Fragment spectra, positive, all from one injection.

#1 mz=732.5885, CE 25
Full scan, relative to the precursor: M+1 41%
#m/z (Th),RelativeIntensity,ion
86.097,3,
184.073,100,C5H15NO4P+
732.587,5,C41H83NO7P+ precursor
ID: C41H83NO7P+; most likely C41H82NO7P as [M+H]+. No structure assigned. Class: Glycerophospholipids. RT 10.9 min.

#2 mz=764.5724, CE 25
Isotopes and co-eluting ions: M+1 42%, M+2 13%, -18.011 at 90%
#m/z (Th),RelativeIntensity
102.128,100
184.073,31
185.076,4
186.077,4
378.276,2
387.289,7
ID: Not annotated. RT 10.9 min.

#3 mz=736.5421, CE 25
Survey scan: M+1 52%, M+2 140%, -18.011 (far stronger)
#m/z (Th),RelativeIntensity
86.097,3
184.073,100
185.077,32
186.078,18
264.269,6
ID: No annotation. RT 10.9 min.

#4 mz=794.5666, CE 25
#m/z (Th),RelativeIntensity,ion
86.097,4,
184.073,100,C5H15NO4P+
653.549,5,
ID: C45H81NO8P+; most likely C45H80NO8P as [M+H]+. No structure assigned. Class: Glycerophospholipids. RT 10.9 min.

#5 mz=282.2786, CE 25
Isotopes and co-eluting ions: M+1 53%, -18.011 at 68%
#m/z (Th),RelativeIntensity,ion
81.070,1,C6H9+
83.086,2,C6H11+
95.086,2,C7H11+
97.101,2,C7H13+
111.117,1,C8H15+
135.117,1,C10H15+
149.132,1,C11H17+
247.241,3,C18H31+ (H2O + NH3 lost)
265.252,3,C18H33O+ (NH3 lost)
282.278,100,C18H36NO+ precursor
ID: [M+H]+ of C18H35NO. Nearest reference: FA 18:1 amide; the fit is partial. RT 10.9 min.

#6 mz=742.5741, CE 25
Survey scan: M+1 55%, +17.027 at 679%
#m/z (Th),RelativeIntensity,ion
86.097,4,C5H12N+
120.966,5,
164.008,9,
184.073,100,C5H15NO4P+
579.524,5,
601.512,14,
683.489,2,
699.484,4,
ID: ether phosphatidylcholine; PC O-34:3; C42H80NO7P; [M+H]+. RT 10.9 min.

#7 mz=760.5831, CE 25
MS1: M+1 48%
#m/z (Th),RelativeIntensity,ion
86.097,3,
184.073,100,C5H15NO4P+
760.583,4,C42H83NO8P+ precursor
ID: C42H83NO8P+; most likely C42H82NO8P as [M+H]+. No structure assigned. Class: Glycerophospholipids. RT 10.9 min.

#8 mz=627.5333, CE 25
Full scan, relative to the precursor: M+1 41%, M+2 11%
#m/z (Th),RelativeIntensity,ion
81.070,21,C6H9+
85.102,15,C6H13+
91.055,17,C7H7+
95.086,27,C7H11+
109.101,15,C8H13+
119.086,17,C9H11+
133.101,13,C10H13+
203.179,17,C15H23+
341.304,100,C21H41O3+
627.533,85,C41H71O4+ precursor
ID: Composition C41H71O4+; not identified further. Class: Glycerolipids. RT 10.9 min.

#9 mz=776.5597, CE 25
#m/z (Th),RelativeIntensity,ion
86.097,3,
184.073,100,C5H15NO4P+
185.076,26,
186.077,10,
ID: Composition C45H79NO7P+; not identified further. Class: Glycerophospholipids. RT 10.9 min.

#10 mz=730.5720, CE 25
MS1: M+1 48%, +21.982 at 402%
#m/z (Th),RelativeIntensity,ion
86.097,3,
184.073,100,C5H15NO4P+
265.271,2,
589.517,4,
730.574,5,C41H81NO7P+ precursor
ID: Composition C41H81NO7P+; not identified further. RT 10.9 min.

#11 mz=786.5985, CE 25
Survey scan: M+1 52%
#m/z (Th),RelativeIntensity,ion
86.097,3,
184.073,100,C5H15NO4P+
786.599,5,C44H85NO8P+ precursor
ID: Composition C44H85NO8P+; not identified further. Class: Glycerophospholipids. RT 10.9 min.

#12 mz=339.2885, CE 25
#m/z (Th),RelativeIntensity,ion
81.070,7,C6H9+
83.086,9,C6H11+
95.086,10,C7H11+
97.101,8,C7H13+
109.101,6,C8H13+
111.117,3,C8H15+
121.101,6,C9H13+
135.117,6,C10H15+
149.132,4,C11H17+
339.289,100,C21H39O3+ precursor
ID: Composition C21H39O3+; not identified further. Class: Glycerolipids. Possibly formed in the source. RT 11.0 min.

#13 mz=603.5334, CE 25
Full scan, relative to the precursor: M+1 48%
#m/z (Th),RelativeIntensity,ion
81.070,15,C6H9+
83.086,14,C6H11+
95.086,20,C7H11+
97.101,13,C7H13+
109.101,12,C8H13+
111.117,7,C8H15+
121.101,11,C9H13+
135.117,12,C10H15+
265.252,18,C18H33O+
603.533,100,C39H71O4+ precursor
ID: Composition C39H71O4+; not identified further. Class: Glycerolipids. RT 11.0 min.

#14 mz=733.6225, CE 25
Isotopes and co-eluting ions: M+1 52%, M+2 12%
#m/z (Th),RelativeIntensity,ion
86.097,3,
184.073,100,C5H15NO4P+
185.077,6,
ID: C41H86N2O6P+; most likely C41H85N2O6P as [M+H]+. No structure assigned. Class: Sphingolipids. RT 11.0 min.

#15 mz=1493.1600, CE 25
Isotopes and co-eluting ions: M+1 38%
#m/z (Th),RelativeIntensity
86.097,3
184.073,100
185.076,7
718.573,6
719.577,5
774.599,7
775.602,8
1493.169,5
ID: Not annotated. RT 11.0 min.

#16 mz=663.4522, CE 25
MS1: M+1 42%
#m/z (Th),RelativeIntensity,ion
383.141,3,C22H24O4P+
439.202,20,C26H32O4P+
495.265,100,C30H40O4P+
551.327,62,C34H48O4P+
607.390,35,C38H56O4P+ (C4H8 lost)
663.452,8,C42H64O4P+ precursor
ID: Level 2: Tris(2,4-di-tert-butylphenyl)phosphate | C42H63O4P | [M+H]+ | CC(C)(C)c1ccc(OP(=O)(Oc2ccc(C(C)(C)C)cc2C(C)(C)C)Oc2ccc(C(C)(C)C)cc2C(C)(C)C)c(C(C)(C)C)c1. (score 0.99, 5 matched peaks). RT 11.0 min.

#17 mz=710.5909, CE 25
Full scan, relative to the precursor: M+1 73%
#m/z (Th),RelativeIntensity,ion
252.268,8,C17H34N+
264.268,100,C18H34N+
282.279,8,C18H36NO+
497.271,7,
530.529,9,C36H68NO+
552.330,6,
553.334,12,
609.396,15,
665.459,13,
710.594,17,C42H80NO7+ precursor
ID: C42H80NO7+; most likely C42H81NO8 as [M+H-H2O]+. No structure assigned. RT 11.0 min.

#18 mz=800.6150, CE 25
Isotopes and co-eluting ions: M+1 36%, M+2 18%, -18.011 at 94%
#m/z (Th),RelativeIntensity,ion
86.097,3,
184.073,100,C5H15NO4P+
800.615,6,C45H87NO8P+ precursor
ID: C45H87NO8P+; most likely C45H86NO8P as [M+H]+. No structure assigned. RT 11.0 min.

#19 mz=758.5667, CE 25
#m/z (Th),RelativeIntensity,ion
86.097,3,
184.073,100,C5H15NO4P+
ID: [M+H]+ of PC 34:2, C42H80NO8P. RT 11.0 min.

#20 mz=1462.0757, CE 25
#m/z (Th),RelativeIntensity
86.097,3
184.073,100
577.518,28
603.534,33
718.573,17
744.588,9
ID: Unassigned. RT 11.0 min.

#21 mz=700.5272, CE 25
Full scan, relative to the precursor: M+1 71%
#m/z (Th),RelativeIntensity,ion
81.070,10,
83.086,6,
95.086,9,C7H11+
109.101,6,C8H13+
129.054,10,
245.226,14,C18H29+
266.284,9,C18H36N+
311.257,17,
337.273,100,C21H37O3+
364.260,35,C18H39NO4P+
ID: Level 3: C39H74NO7P | [M+H]+ | PE O-34:3 or isomer. Only the total of carbons and double bonds is known. RT 11.0 min.

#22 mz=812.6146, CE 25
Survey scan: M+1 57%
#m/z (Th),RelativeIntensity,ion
86.097,3,
184.073,100,C5H15NO4P+
812.615,6,C46H87NO8P+ precursor
ID: [M+H]+ of PC 38:3, C46H86NO8P. RT 11.0 min.

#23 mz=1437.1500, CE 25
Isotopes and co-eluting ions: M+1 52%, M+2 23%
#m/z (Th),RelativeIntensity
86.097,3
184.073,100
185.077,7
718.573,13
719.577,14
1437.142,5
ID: No annotation. RT 11.0 min.

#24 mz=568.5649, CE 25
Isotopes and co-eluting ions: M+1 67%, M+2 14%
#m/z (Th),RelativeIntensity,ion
283.263,13,C18H35O2+
284.294,12,C18H38NO+
302.306,1,
311.294,10,C20H39O2+
312.325,17,C20H42NO+
330.338,1,
568.565,100,C36H74NO3+ precursor
ID: Composition C36H74NO3+; not identified further. Class: Fatty Acyls. RT 11.0 min.

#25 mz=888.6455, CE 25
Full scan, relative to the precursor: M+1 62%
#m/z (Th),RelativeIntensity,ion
86.097,4,
184.073,100,C5H15NO4P+
888.646,5,C52H91NO8P+ precursor
ID: [M+H]+ of PC 44:7, C52H90NO8P. RT 11.0 min.

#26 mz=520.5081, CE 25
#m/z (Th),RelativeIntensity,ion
83.086,4,
95.086,4,
121.101,4,
252.268,10,C17H34N+
256.263,3,
264.268,100,C18H34N+
280.263,20,C18H34NO+
282.279,14,C18H36NO+
502.498,59,C34H64NO+ (H2O lost)
520.508,52,C34H66NO2+ precursor
ID: [M+H-H2O]+ of Cer 18:1;O2/16:0, C34H67NO3 (rule-based lipid annotation). RT 11.0 min.

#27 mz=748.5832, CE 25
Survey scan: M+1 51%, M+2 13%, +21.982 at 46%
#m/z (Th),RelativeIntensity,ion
86.097,3,
184.073,100,C5H15NO4P+
748.584,5,C41H83NO8P+ precursor
ID: phosphatidylcholine; PC 33:0; C41H82NO8P; [M+H]+. Sum composition; the individual chains are not resolved. RT 11.0 min.

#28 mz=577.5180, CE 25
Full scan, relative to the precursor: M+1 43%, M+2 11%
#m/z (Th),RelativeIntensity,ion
81.070,14,C6H9+
83.086,13,C6H11+
85.102,8,C6H13+
95.086,17,C7H11+
97.101,10,C7H13+
109.101,12,C8H13+
121.101,7,C9H13+
123.117,7,C9H15+
135.117,7,C10H15+
577.518,100,C37H69O4+ precursor
ID: Composition C37H69O4+; not identified further. RT 11.0 min.

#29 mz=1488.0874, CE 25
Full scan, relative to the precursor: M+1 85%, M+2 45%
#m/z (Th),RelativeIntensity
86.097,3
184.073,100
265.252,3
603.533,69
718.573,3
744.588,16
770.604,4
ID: Unknown. RT 11.0 min.

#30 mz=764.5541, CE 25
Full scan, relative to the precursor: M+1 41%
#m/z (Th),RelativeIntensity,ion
81.070,7,C6H9+
95.086,8,C7H11+
102.128,41,C6H16N+
184.073,74,C5H15NO4P+
185.077,19,
186.078,17,
361.273,15,
378.276,27,C19H41NO4P+
387.288,100,C25H39O3+
404.292,8,C21H43NO4P+
ID: Level 3: PC O-36:6 | C44H78NO7P | [M+H]+. RT 11.0 min.

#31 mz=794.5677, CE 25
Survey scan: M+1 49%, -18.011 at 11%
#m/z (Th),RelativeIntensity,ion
81.070,4,C6H9+
86.097,4,
91.054,3,
95.086,5,C7H11+
109.101,3,
119.086,3,
131.085,3,
184.073,100,C5H15NO4P+
367.320,8,C23H43O3+
653.549,98,
ID: Composition C45H81NO8P+; not identified further. Class: Glycerophospholipids. RT 11.0 min.

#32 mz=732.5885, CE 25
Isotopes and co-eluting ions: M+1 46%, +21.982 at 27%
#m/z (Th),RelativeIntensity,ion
86.097,3,
184.073,100,C5H15NO4P+
ID: C41H83NO7P+; most likely C41H82NO7P as [M+H]+. No structure assigned. Class: Glycerophospholipids. RT 11.0 min.

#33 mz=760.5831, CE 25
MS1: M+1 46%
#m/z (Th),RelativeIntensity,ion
86.097,3,
184.073,100,C5H15NO4P+
760.584,6,C42H83NO8P+ precursor
ID: C42H83NO8P+; most likely C42H82NO8P as [M+H]+. No structure assigned. Class: Glycerophospholipids. RT 11.0 min.

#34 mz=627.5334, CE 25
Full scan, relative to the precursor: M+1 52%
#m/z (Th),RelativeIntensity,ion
81.070,18,C6H9+
85.102,15,C6H13+
91.055,15,C7H7+
95.086,27,C7H11+
109.101,14,C8H13+
119.086,17,C9H11+
133.101,13,C10H13+
203.179,17,C15H23+
341.304,100,C21H41O3+
627.533,85,C41H71O4+ precursor
ID: Composition C41H71O4+; not identified further. Class: Glycerolipids. RT 11.0 min.

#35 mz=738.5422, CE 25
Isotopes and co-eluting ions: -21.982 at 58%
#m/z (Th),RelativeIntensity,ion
81.070,12,C6H9+
95.086,11,C7H11+
105.070,9,C8H9+
119.085,11,C9H11+
133.101,10,C10H13+
203.179,13,C15H23+
280.299,12,C19H38N+
361.273,100,C23H37O3+
375.288,19,C24H39O3+
378.276,46,C19H41NO4P+
ID: Composition C42H77NO7P+; not identified further. Class: Glycerophospholipids. RT 11.0 min.

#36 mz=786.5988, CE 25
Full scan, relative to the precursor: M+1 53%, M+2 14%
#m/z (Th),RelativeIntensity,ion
86.097,3,
184.073,100,C5H15NO4P+
786.599,5,C44H85NO8P+ precursor
ID: Composition C44H85NO8P+; not identified further. Class: Glycerophospholipids. RT 11.1 min.

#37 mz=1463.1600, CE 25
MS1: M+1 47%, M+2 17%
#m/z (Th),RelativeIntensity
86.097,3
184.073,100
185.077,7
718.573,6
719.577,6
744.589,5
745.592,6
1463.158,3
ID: Unassigned. RT 11.1 min.

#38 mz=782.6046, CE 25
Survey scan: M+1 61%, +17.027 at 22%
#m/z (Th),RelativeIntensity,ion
86.097,4,C5H12N+
184.073,100,C5H15NO4P+
641.549,4,
723.480,2,
782.606,6,C45H85NO7P+ precursor
ID: Composition C45H85NO7P+; not identified further. RT 11.1 min.

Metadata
Sample origin: Homo sapiens
Mass spectrometer: ABI Sciex 6600 TripleTOF
Sample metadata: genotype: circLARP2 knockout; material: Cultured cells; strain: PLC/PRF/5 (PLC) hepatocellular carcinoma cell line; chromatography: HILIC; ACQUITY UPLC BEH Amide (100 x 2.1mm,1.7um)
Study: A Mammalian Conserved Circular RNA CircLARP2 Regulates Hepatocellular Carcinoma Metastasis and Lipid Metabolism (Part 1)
